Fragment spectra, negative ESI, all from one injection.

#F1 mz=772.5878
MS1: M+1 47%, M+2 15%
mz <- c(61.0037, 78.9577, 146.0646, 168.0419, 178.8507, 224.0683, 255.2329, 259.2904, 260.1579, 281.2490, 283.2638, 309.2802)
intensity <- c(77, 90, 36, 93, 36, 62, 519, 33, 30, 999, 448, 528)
label <- c(NA, NA, NA, NA, NA, NA, "C16H31O2-", NA, NA, "C18H33O2-", NA, "C20H37O2-")
Assignment: C43H83NO8P-; most likely C43H84NO8P as [M-H]-. No structure assigned. Likely class: Glycerophospholipids. (p = 0.95). Retention 11.1 min.

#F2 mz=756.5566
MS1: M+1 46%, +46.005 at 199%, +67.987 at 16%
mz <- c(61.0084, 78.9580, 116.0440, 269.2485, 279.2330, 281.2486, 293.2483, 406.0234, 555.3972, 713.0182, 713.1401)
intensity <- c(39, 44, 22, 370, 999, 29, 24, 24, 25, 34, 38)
label <- c(NA, NA, NA, "C17H33O2-", "C18H31O2-", NA, NA, NA, NA, NA, NA)
Assignment: C42H79NO8P-; most likely C42H80NO8P as [M-H]-. No structure assigned. (p = 0.97). Retention 10.2 min.

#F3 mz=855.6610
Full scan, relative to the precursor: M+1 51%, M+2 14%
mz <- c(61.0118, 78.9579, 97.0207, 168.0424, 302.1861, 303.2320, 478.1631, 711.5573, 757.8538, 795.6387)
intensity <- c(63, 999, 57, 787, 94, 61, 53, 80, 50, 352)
label <- c(NA, NA, NA, NA, NA, NA, NA, NA, NA, "C46H88N2O6P- (C2H4O2 lost)")
Assignment: SM 42:3;O2, C47H91N2O6P, [M+HCOO]-; sphingomyelin by its class-specific fragments. Sum composition; the individual chains are not resolved. Retention 11.2 min.

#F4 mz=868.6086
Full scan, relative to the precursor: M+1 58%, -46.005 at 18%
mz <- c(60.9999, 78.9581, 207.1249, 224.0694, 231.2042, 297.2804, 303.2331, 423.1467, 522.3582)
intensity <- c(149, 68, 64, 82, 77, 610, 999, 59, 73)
label <- c(NA, NA, "C9H19O5-", "C7H15NO5P-", NA, "C19H37O2-", "C20H31O2-", NA, "C26H53NO7P-")
Assignment: The ion is C48H87NO10P-. (p = 1.00). Retention 10.8 min.

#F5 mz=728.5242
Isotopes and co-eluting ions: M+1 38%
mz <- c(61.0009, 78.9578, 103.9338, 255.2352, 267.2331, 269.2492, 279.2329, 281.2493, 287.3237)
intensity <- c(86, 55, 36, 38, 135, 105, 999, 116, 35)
label <- c(NA, NA, NA, NA, "C17H31O2-", "C17H33O2-", "C18H31O2-", "C18H33O2-", NA)
Assignment: C40H75NO8P-; most likely C40H76NO8P as [M-H]-. No structure assigned. (p = 0.97). Retention 10.4 min.

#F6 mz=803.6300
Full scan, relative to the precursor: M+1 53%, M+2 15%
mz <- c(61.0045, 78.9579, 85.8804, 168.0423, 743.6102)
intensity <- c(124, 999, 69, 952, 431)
label <- c(NA, NA, NA, NA, "C42H84N2O6P- (C2H4O2 lost)")
Assignment: sphingomyelin; SM 38:1;O2; C43H87N2O6P; [M+HCOO]-. Retention 11.2 min.

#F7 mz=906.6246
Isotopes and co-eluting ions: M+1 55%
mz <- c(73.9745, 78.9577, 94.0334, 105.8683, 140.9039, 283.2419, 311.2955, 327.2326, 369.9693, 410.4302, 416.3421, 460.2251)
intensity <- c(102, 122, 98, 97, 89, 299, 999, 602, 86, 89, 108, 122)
label <- c(NA, NA, NA, NA, NA, NA, "C20H39O2-", "C15H36O5P-", NA, NA, NA, "C22H37O8P-•")
Assignment: C51H89NO10P-; most likely C50H88NO8P as [M+HCOO]-. No structure assigned. (p = 0.97). Retention 10.9 min.

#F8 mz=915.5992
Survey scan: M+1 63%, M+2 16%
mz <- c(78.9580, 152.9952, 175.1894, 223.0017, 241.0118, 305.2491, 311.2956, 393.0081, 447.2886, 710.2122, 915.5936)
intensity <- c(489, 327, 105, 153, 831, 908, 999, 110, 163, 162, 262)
label <- c(NA, NA, NA, "C6H8O7P-", "C6H10O8P-", "C20H33O2-", "C20H39O2-", NA, "C23H44O6P-", NA, "precursor")
Assignment: Level 3: PI 20:0_20:3 | C49H89O13P | [M-H]-. Retention 10.9 min.

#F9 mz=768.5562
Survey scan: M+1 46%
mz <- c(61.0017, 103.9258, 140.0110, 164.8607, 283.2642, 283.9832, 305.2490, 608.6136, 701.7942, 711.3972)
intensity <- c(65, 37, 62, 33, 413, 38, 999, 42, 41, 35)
label <- c(NA, NA, NA, NA, "C18H35O2-", NA, "C20H33O2-", NA, NA, NA)
Assignment: phosphatidylethanolamine; PE 18:0_20:3; C43H80NO8P; [M-H]-. Chain lengths come from the fragments; sn-positions and double-bond positions are open. Retention 11.0 min.

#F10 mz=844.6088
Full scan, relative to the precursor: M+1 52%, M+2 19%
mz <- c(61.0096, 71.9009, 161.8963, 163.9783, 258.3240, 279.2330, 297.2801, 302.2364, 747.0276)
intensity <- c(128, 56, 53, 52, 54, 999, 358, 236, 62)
label <- c(NA, NA, NA, NA, NA, "C18H31O2-", "C19H37O2-", NA, NA)
Assignment: C46H87NO10P-; most likely C45H86NO8P as [M+HCOO]-. No structure assigned. (p = 0.93). Retention 11.0 min.

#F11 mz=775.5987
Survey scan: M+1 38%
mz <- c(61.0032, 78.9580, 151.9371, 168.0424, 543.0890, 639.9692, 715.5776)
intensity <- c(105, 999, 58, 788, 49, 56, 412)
label <- c(NA, NA, NA, "C8H8O4-•", NA, NA, "C40H80N2O6P- (C2H4O2 lost)")
Assignment: Level 3: SM 36:1;O2 | C41H83N2O6P | [M+HCOO]-. Retention 10.5 min.

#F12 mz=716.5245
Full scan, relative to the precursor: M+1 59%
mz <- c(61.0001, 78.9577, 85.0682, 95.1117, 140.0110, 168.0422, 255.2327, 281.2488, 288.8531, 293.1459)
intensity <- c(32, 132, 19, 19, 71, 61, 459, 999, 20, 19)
label <- c(NA, NA, NA, NA, NA, NA, NA, "C18H33O2-", NA, NA)
Assignment: PE 16:0_18:1, C39H76NO8P, [M-H]-; phosphatidylethanolamine by its class-specific fragments. Retention 10.6 min.

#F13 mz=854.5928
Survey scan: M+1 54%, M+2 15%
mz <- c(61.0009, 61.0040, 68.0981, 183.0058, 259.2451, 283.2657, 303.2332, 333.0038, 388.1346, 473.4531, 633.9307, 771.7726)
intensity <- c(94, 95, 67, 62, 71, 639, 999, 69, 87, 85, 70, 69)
label <- c(NA, NA, NA, NA, "C19H31-", "C18H35O2-", "C20H31O2-", "C11H10O10P-", NA, NA, NA, NA)
Assignment: Lipid PC 38:4 (C46H84NO8P, [M+HCOO]-); chains and positions are not fixed. (p = 0.93). Retention 10.5 min.

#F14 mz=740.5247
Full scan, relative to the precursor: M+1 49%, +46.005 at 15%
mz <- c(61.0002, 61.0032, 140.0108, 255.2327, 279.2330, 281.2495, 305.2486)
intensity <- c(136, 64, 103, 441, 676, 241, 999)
label <- c(NA, NA, NA, NA, "C18H31O2-", "C18H33O2-", "C20H33O2-")
Assignment: C41H75NO8P-; most likely C41H76NO8P as [M-H]-. No structure assigned. (p = 0.99). Retention 10.3 min.

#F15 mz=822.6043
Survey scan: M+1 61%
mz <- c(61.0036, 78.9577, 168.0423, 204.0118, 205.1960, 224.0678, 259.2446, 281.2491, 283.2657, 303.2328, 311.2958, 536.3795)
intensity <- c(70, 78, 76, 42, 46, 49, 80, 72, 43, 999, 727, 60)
label <- c(NA, NA, NA, NA, "C15H25-", NA, "C19H31-", NA, "C18H35O2-", "C20H31O2-", "C20H39O2-", NA)
Assignment: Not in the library, but it fragments like PE 40:4 offset by +28.0313 = +C2H4. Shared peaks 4, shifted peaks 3. Ion C47H85NO8P-, neutral C47H86NO8P. Suggests C2H4 more (chain two carbons longer, or two methyls). The link is tentative. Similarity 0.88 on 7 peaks. Retention 11.2 min.

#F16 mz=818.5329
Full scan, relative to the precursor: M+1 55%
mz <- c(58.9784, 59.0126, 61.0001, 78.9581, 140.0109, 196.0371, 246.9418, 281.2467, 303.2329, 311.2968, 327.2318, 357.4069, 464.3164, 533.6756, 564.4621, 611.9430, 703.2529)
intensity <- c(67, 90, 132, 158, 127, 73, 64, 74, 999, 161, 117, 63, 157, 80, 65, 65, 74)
label <- c(NA, NA, NA, NA, NA, "C3H12NNaO5P-", NA, "C16H34NaO2-", "C20H31O2-", "C20H39O2-", NA, NA, NA, NA, "C32H63NNaO5-", NA, NA)
Assignment: Lipid PE O-38:5 (C43H78NO7P, [M-H+HCOONa]-); chains and positions are not fixed. This ion alone may not settle the call. (p = 0.91). Retention 11.0 min.

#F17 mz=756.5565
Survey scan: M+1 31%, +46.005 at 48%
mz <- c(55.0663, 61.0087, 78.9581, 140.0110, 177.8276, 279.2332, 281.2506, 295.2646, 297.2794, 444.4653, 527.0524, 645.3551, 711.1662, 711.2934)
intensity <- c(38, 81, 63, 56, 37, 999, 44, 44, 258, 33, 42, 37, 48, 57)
label <- c(NA, NA, NA, NA, NA, "C18H31O2-", "C18H33O2-", "C19H35O2-", NA, NA, NA, NA, NA, NA)
Assignment: phosphatidylethanolamine; PE 18:2_19:0; C42H80NO8P; [M-H]-. Retention 11.0 min.

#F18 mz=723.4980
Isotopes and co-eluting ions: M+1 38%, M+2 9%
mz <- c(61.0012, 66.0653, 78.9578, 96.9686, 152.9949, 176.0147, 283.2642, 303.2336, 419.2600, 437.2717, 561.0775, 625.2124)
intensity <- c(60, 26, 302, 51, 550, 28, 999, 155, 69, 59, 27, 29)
label <- c(NA, NA, NA, NA, NA, NA, "C18H35O2-", "C20H31O2-", "C21H40O6P-", NA, NA, NA)
Assignment: Fragments are those of a phosphatidic acid. Mass fits PA 18:0_20:4, C41H73O8P, as [M-H]-. Retention 10.2 min.

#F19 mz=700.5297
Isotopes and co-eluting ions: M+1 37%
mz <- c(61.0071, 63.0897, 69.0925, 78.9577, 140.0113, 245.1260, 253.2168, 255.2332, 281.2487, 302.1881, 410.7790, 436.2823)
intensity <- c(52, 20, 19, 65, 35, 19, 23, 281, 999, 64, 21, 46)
label <- c(NA, NA, NA, NA, NA, NA, NA, "C16H31O2-", "C18H33O2-", NA, NA, NA)
Assignment: C39H75NO7P-; most likely C39H76NO7P as [M-H]-. No structure assigned. Likely class: Glycerophospholipids. (p = 0.98). Retention 11.0 min.

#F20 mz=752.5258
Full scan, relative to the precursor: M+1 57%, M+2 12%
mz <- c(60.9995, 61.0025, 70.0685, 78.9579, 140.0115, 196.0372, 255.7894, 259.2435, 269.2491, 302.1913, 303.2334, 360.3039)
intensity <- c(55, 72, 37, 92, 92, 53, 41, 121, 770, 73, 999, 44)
label <- c(NA, NA, NA, NA, "C2H7NO4P-", NA, NA, "C19H31-", "C17H33O2-", NA, "C20H31O2-", NA)
Assignment: phosphatidylethanolamine; PE 17:0_20:4; C42H76NO8P; [M-H]-. Retention 10.3 min.

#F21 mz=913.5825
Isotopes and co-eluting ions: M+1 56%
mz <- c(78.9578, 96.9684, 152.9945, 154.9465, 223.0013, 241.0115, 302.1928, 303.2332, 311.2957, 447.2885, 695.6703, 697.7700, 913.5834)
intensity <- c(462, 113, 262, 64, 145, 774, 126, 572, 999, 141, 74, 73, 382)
label <- c(NA, NA, NA, NA, "C6H8O7P-", NA, NA, "C20H31O2-", "C20H39O2-", "C23H44O6P-", NA, NA, "precursor")
Assignment: Head-group and chain ions give phosphatidylinositol: PI 20:0_20:4, C49H87O13P, [M-H]-. Retention 10.6 min.

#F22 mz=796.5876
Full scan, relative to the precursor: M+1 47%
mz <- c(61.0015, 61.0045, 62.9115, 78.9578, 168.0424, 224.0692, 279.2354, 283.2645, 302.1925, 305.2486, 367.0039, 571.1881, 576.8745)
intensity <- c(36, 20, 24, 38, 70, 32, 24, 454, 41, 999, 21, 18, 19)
label <- c(NA, NA, NA, NA, NA, NA, NA, "C18H35O2-", "C22H24N-", "C20H33O2-", NA, NA, NA)
Assignment: C45H83NO8P-; most likely C45H84NO8P as [M-H]-. No structure assigned. Likely class: Glycerophospholipids. (p = 0.98). Retention 10.7 min.
Structure candidates for C45H84NO8P [M-H]-, most likely first: CCCCCCCCC=CCC=CCC=CCCCC(=O)OC(COC(=O)CCCCCCCCCCCCCCCCC)COP(=O)(O)OCCN(C)C (0.22); CCCCCCCCC=CCC=CCC=CCCCC(=O)OCC(COP(=O)(O)OCCN(C)C)OC(=O)CCCCCCCCCCCCCCCCC (0.06); not listed (0.72)

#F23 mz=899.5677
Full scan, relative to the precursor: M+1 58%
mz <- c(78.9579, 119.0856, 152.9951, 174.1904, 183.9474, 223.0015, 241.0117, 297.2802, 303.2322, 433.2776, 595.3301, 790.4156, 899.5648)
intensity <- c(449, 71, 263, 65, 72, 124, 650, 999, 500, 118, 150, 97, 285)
label <- c(NA, NA, NA, NA, NA, "C6H8O7P-", NA, "C19H37O2-", NA, "C29H37O3-", NA, NA, "precursor")
Assignment: [M-H]- of PI 19:0_20:4, C48H85O13P (rule-based lipid annotation). Retention 10.2 min.

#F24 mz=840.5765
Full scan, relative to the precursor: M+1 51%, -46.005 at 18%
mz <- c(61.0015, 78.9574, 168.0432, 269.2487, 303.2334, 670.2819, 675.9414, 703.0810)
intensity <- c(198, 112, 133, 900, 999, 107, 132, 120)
label <- c(NA, NA, "C4H11NO4P-", "C17H33O2-", "C20H31O2-", NA, NA, NA)
Assignment: The ion is C46H83NO10P-. (p = 0.99). Retention 10.2 min.

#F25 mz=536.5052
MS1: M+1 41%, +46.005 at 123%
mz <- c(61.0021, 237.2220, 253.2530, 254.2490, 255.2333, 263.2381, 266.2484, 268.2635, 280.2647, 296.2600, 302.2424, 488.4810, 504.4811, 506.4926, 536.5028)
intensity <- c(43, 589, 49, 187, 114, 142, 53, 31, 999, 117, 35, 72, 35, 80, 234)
label <- c(NA, NA, NA, "C16H32NO-", "C16H31O2-", "C18H31O-", NA, NA, "C18H34NO-", "C18H34NO2-", NA, NA, "C33H62NO2- (CH4O lost)", NA, "precursor")
Assignment: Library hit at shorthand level: Cer 34:1;O2 | C34H67NO3 | [M-H]-. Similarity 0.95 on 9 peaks. Retention 10.5 min.

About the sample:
Source: Mus musculus
Mass spectrometer: Thermo Q Exactive HF-X Orbitrap
Study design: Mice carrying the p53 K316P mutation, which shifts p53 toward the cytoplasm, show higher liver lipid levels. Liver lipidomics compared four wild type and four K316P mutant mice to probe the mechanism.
Run details: genotype: wild type; extract: water/methanol/MTBE liquid-liquid partition; material: liver; method: reversed phase C18 lipidomics, positive/negative switching; strain: C57BL/6J
Data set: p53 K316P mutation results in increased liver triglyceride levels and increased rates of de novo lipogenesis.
